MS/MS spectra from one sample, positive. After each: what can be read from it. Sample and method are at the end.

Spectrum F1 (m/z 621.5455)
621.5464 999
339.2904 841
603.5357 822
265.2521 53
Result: The ion is C39H73O5+. Retention time: 484 s.

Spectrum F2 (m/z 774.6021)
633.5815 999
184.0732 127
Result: The ion is C43H85NO8P+. Class: Glycerophospholipids. Retention time: 483 s.

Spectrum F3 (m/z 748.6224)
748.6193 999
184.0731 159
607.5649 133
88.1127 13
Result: Level 3: PC O-34:0 | C42H86NO7P | [M+H]+. Retention time: 486 s.

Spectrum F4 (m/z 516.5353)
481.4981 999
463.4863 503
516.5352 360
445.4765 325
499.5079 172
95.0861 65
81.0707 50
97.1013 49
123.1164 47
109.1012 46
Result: Likely formula C32H66O3 ([M+NH4]+, ion C32H70NO3+). Retention time: 477 s.

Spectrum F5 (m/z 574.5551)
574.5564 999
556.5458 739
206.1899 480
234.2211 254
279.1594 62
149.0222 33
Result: The ion is C38H72NO2+. Retention time: 470 s.

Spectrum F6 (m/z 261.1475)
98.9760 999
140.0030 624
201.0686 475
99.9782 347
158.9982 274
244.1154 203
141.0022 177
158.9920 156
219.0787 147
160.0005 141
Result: No annotation. Retention time: 467 s.

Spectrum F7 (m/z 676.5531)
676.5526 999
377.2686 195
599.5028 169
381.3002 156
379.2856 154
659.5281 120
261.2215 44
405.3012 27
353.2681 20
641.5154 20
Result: Best ion formula, uncertain: C41H74NO6+. Retention time: 467 s.

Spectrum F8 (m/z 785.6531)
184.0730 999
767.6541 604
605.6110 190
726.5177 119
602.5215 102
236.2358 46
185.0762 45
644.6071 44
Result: SM 40:2;O2, C45H89N2O6P, [M+H]+; sphingomyelin by its class-specific fragments. Only the total of carbons and double bonds is known. Retention time: 476 s.

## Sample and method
Source: Aedes albopictus
Study design: Aedes albopictus were reared under short-day (diapause-inducing) or long-day (diapause-averting) photoperiod. Eggs were snap-frozen 11 days after oviposition. The study compares metabolomic and lipidomic profiles of diapausing and non-diapausing eggs.
Sample metadata: material: eggs; method: QTOF positive mode; treatment: short day photoperiod (8h light:16h dark), diapause; time: 11 days post-oviposition
Data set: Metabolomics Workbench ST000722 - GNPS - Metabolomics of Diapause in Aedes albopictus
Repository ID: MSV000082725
